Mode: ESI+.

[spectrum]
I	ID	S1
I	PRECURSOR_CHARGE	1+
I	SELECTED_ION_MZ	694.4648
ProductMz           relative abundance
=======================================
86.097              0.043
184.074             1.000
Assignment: Lipid PC 27:1;O2 (C35H69NO10P, [M]+); chains and positions are not fixed. (p = 0.92). Retention time: 1.7 min. Collision energy 30.
Fragment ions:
  86.097 C5H12N+
  184.074 C5H15NO4P+

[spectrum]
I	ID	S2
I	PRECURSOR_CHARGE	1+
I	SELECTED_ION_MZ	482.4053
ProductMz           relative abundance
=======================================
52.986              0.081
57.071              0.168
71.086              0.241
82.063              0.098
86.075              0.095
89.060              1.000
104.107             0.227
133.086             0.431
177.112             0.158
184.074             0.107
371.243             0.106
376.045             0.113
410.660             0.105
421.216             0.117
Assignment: Ion formula C25H56NO7+; adduct and structure open. Likely class: Organooxygen compounds. (p = 0.99). Retention time: 1.7 min. Collision energy 30.
Fragment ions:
  57.071 C4H9+
  71.086 C5H11+

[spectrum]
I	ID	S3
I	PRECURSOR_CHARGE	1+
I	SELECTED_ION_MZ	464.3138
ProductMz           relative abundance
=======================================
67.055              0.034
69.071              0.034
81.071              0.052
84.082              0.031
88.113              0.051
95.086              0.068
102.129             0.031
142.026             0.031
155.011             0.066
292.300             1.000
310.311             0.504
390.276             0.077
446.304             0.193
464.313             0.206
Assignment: Likely formula C23H46NO6P ([M+H]+, ion C23H47NO6P+). Likely class: Glycerophospholipids. (p = 0.96). Retention time: 1.7 min. Collision energy 30.
Chance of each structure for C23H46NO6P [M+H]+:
  CCCCCC=CCC=CCCCCCCCCNCCOP(=O)(O)OCC(O)CO (in silico): 0.13
  none of these: 0.87
Fragment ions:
  81.071 C6H9+
  88.113 C5H14N+
  95.086 C7H11+
  155.011 C3H8O5P+
  292.300 C20H38N+
  310.311 C20H40NO+
  446.304 C23H45NO5P+
  464.313 precursor

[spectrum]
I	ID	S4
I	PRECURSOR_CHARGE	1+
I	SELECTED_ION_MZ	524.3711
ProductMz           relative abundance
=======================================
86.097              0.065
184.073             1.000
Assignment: Ion formula C26H55NO7P+; adduct and structure open. Likely class: Glycerophospholipids. (p = 1.00). Retention time: 1.7 min. Collision energy 30.
Fragment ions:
  86.097 C5H12N+
  184.073 C5H15NO4P+

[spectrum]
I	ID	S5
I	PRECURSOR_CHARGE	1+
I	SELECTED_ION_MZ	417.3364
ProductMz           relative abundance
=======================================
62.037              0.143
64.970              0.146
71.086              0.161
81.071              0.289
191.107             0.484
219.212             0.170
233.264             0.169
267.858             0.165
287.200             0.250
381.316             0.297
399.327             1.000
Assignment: Tentative composition C27H45O3+. Likely class: Steroids and steroid derivatives. (p = 0.82). Retention time: 1.7 min. Collision energy 30.
Fragment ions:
  71.086 C5H11+
  81.071 C6H9+
  191.107 C12H15O2+
  219.212 C16H27+
  381.316 C27H41O+
  399.327 C27H43O2+

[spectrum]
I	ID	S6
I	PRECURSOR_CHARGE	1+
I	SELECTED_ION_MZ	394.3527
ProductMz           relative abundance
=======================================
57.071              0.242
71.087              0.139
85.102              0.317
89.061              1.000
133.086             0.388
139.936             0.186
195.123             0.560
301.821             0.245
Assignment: Likely formula C21H44O5 ([M+NH4]+, ion C21H48NO5+). Likely class: Organooxygen compounds. (p = 0.95). Retention time: 1.7 min. Collision energy 30.
Chance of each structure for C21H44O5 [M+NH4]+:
  2-[2-[2-(2-tridecoxyethoxy)ethoxy]ethoxy]ethanol, CCCCCCCCCCCCCOCCOCCOCCOCCO: 0.30
  2-[2-[2-[2-(11-methyldodecoxy)ethoxy]ethoxy]ethoxy]ethanol, CC(C)CCCCCCCCCCOCCOCCOCCOCCO: 0.05
  none of these: 0.65
Fragment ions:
  57.071 C4H9+
  71.087 C5H11+
  85.102 C6H13+

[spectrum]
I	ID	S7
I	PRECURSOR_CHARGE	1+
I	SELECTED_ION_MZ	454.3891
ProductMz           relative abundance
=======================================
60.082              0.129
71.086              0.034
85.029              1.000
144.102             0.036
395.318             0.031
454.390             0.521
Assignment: Fragments are those of a acylcarnitine. Mass fits CAR 20:1, C27H51NO4, as [M+H]+. Retention time: 1.7 min. Collision energy 30.
Fragment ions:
  60.082 C3H10N+
  85.029 C4H5O2+
  454.390 precursor

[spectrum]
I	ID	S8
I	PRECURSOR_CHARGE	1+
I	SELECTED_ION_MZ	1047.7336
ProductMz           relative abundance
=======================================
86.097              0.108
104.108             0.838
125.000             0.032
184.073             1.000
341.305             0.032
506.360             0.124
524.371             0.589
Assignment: Ion formula C52H109N2O14P2+; adduct and structure open. Likely class: Glycerophospholipids. (p = 0.99). Retention time: 1.8 min. Collision energy 30.
Fragment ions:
  86.097 C5H12N+
  104.108 C5H14NO+
  184.073 C5H15NO4P+

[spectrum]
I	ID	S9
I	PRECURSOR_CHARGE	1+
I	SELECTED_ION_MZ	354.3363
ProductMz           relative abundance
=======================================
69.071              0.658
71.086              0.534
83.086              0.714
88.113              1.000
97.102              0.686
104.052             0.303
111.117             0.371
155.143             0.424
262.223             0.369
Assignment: Ion formula C22H44NO2+; adduct and structure open. (p = 0.98). Retention time: 1.8 min. Collision energy 30.
Fragment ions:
  69.071 C5H9+
  71.086 C5H11+
  83.086 C6H11+
  88.113 C5H14N+
  97.102 C7H13+
  111.117 C8H15+
  155.143 C10H19O+

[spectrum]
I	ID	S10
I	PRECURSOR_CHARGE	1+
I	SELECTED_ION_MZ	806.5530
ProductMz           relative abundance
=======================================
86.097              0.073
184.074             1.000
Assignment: Ion formula C42H81NO11P+; adduct and structure open. Likely class: Glycerophospholipids. (p = 0.96). Retention time: 1.9 min. Collision energy 30.
Fragment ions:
  86.097 C5H12N+
  184.074 C5H15NO4P+

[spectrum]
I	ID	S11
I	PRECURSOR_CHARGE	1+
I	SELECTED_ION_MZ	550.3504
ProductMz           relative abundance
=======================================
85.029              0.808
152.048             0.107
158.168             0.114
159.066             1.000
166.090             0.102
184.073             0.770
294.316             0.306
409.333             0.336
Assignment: Ion formula C27H53NO8P+; adduct and structure open. Likely class: Glycerophospholipids. (p = 0.96). Retention time: 1.9 min. Collision energy 30.
Fragment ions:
  85.029 C4H5O2+
  152.048 C4H11NO3P+
  159.066 C7H11O4+
  184.073 C5H15NO4P+
  294.316 C20H40N+
  409.333 C25H45O4+

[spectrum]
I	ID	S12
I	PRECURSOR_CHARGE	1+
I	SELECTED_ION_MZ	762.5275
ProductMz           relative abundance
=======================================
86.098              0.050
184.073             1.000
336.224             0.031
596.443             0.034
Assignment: Ion formula C40H77NO10P+; adduct and structure open. Likely class: Glycerophospholipids. (p = 0.95). Retention time: 1.9 min. Collision energy 30.
Fragment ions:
  86.098 C5H12N+
  184.073 C5H15NO4P+

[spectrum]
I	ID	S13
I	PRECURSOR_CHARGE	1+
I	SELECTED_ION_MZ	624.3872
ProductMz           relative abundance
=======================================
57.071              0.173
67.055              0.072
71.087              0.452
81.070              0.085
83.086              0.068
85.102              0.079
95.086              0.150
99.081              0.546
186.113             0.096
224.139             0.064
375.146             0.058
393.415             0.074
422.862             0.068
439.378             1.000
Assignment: Level 3: PS 24:0 | C30H58NO10P | [M+H]+. Retention time: 1.9 min. Collision energy 30.
Fragment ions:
  57.071 C4H9+
  67.055 C5H7+
  71.087 C5H11+
  81.070 C6H9+
  83.086 C6H11+
  85.102 C6H13+
  95.086 C7H11+
  99.081 C6H11O+
  186.113 C9H16NO3+
  439.378 C27H51O4+

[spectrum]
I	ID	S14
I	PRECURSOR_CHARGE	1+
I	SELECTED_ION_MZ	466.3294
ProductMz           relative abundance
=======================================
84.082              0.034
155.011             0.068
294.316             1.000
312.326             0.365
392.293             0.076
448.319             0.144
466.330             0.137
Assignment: Likely formula C23H48NO6P ([M+H]+, ion C23H49NO6P+). Likely class: Glycerophospholipids. (p = 0.97). Retention time: 1.9 min. Collision energy 30.
Fragment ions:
  155.011 C3H8O5P+
  294.316 C20H40N+
  312.326 C20H42NO+
  392.293 C20H43NO4P+
  448.319 C23H47NO5P+
  466.330 precursor

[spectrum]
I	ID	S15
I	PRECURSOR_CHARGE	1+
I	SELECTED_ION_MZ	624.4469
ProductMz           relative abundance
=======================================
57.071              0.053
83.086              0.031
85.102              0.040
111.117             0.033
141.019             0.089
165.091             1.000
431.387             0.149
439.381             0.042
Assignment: Likely formula C35H58O8 ([M+NH4]+, ion C35H62NO8+). Likely class: Prenol lipids. (p = 0.97). Retention time: 1.9 min. Collision energy 30.
Chance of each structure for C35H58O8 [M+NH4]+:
  Cc1c(C)c2c(c(C)c1OC1OC(C(=O)O)C(O)C(O)C1O)CCC(C)(CCCC(C)CCCC(C)CCCC(C)C)O2 (in silico): 0.21
  none of these: 0.79
Fragment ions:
  57.071 C4H9+
  141.019 C6H5O4+
  165.091 C10H13O2+
  439.381 C27H51O4+

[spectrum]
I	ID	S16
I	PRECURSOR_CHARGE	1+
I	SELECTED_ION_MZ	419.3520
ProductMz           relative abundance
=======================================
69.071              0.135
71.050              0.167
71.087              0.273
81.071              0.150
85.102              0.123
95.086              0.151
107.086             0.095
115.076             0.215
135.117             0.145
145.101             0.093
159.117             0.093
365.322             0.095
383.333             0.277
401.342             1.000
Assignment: Ion formula C27H47O3+; adduct and structure open. Likely class: Steroids and steroid derivatives. (p = 1.00). Retention time: 2.0 min. Collision energy 30.
Fragment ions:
  69.071 C5H9+
  71.050 C4H7O+
  71.087 C5H11+
  81.071 C6H9+
  85.102 C6H13+
  95.086 C7H11+
  107.086 C8H11+
  115.076 C6H11O2+
  135.117 C10H15+
  145.101 C11H13+
  159.117 C12H15+
  365.322 C27H41+
  383.333 C27H43O+
  401.342 C27H45O2+

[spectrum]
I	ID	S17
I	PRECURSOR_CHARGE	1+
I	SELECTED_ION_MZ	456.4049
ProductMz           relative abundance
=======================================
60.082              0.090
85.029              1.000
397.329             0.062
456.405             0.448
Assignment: Ion formula C27H54NO4+; adduct and structure open. Likely class: Fatty Acyls. (p = 1.00). Retention time: 2.0 min. Collision energy 30.
Fragment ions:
  60.082 C3H10N+
  85.029 C4H5O2+
  456.405 precursor

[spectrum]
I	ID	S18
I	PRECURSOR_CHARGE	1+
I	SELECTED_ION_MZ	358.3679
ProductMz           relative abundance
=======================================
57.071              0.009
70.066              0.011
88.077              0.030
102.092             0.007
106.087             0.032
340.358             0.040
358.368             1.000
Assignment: Ion formula C22H48NO2+; adduct and structure open. (p = 1.00). Retention time: 2.0 min. Collision energy 30.
Fragment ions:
  57.071 C4H9+
  340.358 C22H46NO+
  358.368 precursor

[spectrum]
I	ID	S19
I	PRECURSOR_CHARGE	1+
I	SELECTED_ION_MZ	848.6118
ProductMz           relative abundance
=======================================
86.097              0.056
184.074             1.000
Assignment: Ion formula C49H87NO8P+; adduct and structure open. Likely class: Glycerophospholipids. (p = 0.99). Retention time: 2.0 min. Collision energy 30.
Fragment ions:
  86.097 C5H12N+
  184.074 C5H15NO4P+

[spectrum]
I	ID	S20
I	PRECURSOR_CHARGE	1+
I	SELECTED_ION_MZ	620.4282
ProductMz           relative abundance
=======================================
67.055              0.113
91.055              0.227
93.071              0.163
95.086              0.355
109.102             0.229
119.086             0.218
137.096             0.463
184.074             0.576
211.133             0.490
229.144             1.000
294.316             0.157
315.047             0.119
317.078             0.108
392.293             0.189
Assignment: Lipid: PC 24:1 (C32H62NO8P, [M+H]+). Retention time: 2.1 min. Collision energy 30.
Fragment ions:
  67.055 C5H7+
  91.055 C7H7+
  93.071 C7H9+
  95.086 C7H11+
  109.102 C8H13+
  119.086 C9H11+
  137.096 C9H13O+
  184.074 C5H15NO4P+
  211.133 C12H19O3+
  229.144 C12H21O4+
  294.316 C20H40N+
  392.293 C20H43NO4P+

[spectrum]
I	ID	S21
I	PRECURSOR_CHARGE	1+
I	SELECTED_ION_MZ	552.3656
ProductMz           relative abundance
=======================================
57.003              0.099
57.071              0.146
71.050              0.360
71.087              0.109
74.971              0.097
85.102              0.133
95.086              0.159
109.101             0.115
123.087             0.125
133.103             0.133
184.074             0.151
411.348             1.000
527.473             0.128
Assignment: Ion formula C27H55NO8P+; adduct and structure open. Likely class: Glycerophospholipids. (p = 1.00). Retention time: 2.1 min. Collision energy 30.
Fragment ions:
  57.071 C4H9+
  71.050 C4H7O+
  71.087 C5H11+
  85.102 C6H13+
  95.086 C7H11+
  109.101 C8H13+
  133.103 C10H13+
  184.074 C5H15NO4P+
  411.348 C25H47O4+

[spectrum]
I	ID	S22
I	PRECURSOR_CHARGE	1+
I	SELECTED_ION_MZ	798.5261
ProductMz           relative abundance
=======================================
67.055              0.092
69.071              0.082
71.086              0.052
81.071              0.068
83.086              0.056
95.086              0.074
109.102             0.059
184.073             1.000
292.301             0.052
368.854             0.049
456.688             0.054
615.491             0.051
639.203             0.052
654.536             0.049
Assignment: Ion formula C41H78NNaO10P+; adduct and structure open. Likely class: Glycerophospholipids. This ion alone may not settle the call. (p = 0.93). Retention time: 2.2 min. Collision energy 30.
Fragment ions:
  67.055 C5H7+
  69.071 C5H9+
  71.086 C5H11+
  81.071 C6H9+
  83.086 C6H11+
  95.086 C7H11+
  109.102 C8H13+
  292.301 C20H38N+

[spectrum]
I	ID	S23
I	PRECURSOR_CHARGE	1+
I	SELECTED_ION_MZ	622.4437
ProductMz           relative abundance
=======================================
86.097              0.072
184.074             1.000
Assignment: Ion formula C32H65NO8P+; adduct and structure open. Likely class: Glycerophospholipids. (p = 1.00). Retention time: 2.2 min. Collision energy 30.
Fragment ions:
  86.097 C5H12N+
  184.074 C5H15NO4P+

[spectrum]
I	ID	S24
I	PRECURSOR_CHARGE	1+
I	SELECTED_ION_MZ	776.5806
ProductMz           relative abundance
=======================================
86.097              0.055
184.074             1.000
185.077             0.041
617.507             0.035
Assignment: Ion formula C42H83NO9P+; adduct and structure open. Likely class: Glycerophospholipids. (p = 0.97). Retention time: 2.2 min. Collision energy 30.
Fragment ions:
  86.097 C5H12N+
  184.074 C5H15NO4P+

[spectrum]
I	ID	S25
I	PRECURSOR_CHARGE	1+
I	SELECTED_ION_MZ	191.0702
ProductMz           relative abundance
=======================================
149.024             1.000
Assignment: Ion formula C11H11O3+; adduct and structure open. (p = 0.99). Retention time: 2.2 min. Collision energy 30.
Chance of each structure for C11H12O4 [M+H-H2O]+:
  2-propoxycarbonylbenzoic acid, CCCOC(=O)c1ccccc1C(=O)O: 0.40
  none of these: 0.60
Fragment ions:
  149.024 C8H5O3+

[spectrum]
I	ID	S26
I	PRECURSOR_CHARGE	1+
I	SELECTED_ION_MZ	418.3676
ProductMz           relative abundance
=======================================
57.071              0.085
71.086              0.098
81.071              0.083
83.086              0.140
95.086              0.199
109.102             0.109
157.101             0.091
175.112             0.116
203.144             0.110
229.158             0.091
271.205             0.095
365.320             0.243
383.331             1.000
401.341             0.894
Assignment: Likely formula C27H44O2 ([M+NH4]+, ion C27H48NO2+). (p = 0.97). Retention time: 2.3 min. Collision energy 30.
Fragment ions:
  57.071 C4H9+
  71.086 C5H11+
  81.071 C6H9+
  83.086 C6H11+
  95.086 C7H11+
  109.102 C8H13+
  157.101 C12H13+
  175.112 C12H15O+
  203.144 C14H19O+
  383.331 C27H43O+

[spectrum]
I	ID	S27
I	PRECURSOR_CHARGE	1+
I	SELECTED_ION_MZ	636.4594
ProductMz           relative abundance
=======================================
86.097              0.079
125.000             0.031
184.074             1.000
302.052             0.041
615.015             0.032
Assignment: [M+H]+ of PC 25:0, C33H66NO8P (rule-based lipid annotation). Retention time: 2.3 min. Collision energy 30.
Fragment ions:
  86.097 C5H12N+
  184.074 C5H15NO4P+

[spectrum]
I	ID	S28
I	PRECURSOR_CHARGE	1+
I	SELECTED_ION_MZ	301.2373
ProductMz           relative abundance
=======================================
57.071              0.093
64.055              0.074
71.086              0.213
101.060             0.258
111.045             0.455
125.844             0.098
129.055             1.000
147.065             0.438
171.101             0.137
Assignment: Likely formula C17H32O4 ([M+H]+, ion C17H33O4+). Likely class: Fatty Acyls. (p = 0.99). Retention time: 2.3 min. Collision energy 30.
Chance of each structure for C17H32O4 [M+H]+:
  6-O-octan-2-yl 1-O-propyl hexanedioate, CCCCCCC(C)OC(=O)CCCCC(=O)OCCC: 0.09
  6-O-(2-ethylhexyl) 1-O-propyl hexanedioate, CCCCC(CC)COC(=O)CCCCC(=O)OCCC: 0.08
  6-O-octyl 1-O-propyl hexanedioate, CCCCCCCCOC(=O)CCCCC(=O)OCCC: 0.05
  none of these: 0.78
Fragment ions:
  57.071 C4H9+
  71.086 C5H11+
  101.060 C5H9O2+
  111.045 C6H7O2+
  129.055 C6H9O3+
  147.065 C6H11O4+

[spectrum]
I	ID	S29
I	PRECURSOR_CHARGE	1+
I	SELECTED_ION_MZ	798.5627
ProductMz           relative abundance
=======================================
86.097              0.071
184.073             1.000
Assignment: Lipid PC 36:4;O (C44H80NO9P, [M+H]+); chains and positions are not fixed. (p = 0.98). Retention time: 2.3 min. Collision energy 30.
Fragment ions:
  86.097 C5H12N+
  184.073 C5H15NO4P+

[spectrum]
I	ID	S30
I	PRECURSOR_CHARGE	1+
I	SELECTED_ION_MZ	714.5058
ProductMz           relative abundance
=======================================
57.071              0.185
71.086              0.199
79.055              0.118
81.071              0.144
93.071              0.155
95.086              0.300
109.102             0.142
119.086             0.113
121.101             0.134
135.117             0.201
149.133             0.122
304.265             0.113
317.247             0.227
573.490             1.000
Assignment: phosphatidylethanolamine; PE 34:3; C39H72NO8P; [M+H]+. Retention time: 2.3 min. Collision energy 30.
Fragment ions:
  57.071 C4H9+
  71.086 C5H11+
  79.055 C6H7+
  81.071 C6H9+
  93.071 C7H9+
  95.086 C7H11+
  109.102 C8H13+
  119.086 C9H11+
  121.101 C9H13+
  135.117 C10H15+
  149.133 C11H17+
  304.265 C20H34NO+
  573.490 C37H65O4+

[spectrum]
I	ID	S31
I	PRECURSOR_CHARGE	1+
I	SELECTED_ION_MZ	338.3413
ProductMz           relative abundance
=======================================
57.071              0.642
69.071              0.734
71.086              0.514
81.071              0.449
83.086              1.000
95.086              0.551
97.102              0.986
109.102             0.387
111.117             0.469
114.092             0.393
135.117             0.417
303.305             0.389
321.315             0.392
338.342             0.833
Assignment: Ion formula C22H44NO+; adduct and structure open. Likely class: Fatty Acyls. Possibly formed in the source. (p = 1.00). Retention time: 2.4 min. Collision energy 30.
Fragment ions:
  57.071 C4H9+
  69.071 C5H9+
  71.086 C5H11+
  81.071 C6H9+
  83.086 C6H11+
  95.086 C7H11+
  97.102 C7H13+
  109.102 C8H13+
  111.117 C8H15+
  114.092 C6H12NO+
  135.117 C10H15+
  338.342 precursor

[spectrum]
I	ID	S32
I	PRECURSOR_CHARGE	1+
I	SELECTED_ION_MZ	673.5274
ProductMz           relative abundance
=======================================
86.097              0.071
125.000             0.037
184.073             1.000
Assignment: Likely formula C37H73N2O6P ([M+H]+, ion C37H74N2O6P+). Likely class: Sphingolipids. (p = 1.00). Retention time: 2.4 min. Collision energy 30.
Fragment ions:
  86.097 C5H12N+
  184.073 C5H15NO4P+

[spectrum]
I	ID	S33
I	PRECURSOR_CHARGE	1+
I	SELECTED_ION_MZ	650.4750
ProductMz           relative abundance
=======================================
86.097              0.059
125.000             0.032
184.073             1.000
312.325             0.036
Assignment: Fragments are those of a phosphatidylcholine. Mass fits PC 26:0, C34H68NO8P, as [M+H]+. Retention time: 2.4 min. Collision energy 30.
Fragment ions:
  86.097 C5H12N+
  184.073 C5H15NO4P+

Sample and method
Sample origin: Homo sapiens
Instrument: Thermo Q Exactive Orbitrap
Sample: method: reversed-phase C18, positive mode; clinical group: healthy control; material: whole blood; extract: methanol; disease state: Healthy control; sample source: Whole blood
Dataset: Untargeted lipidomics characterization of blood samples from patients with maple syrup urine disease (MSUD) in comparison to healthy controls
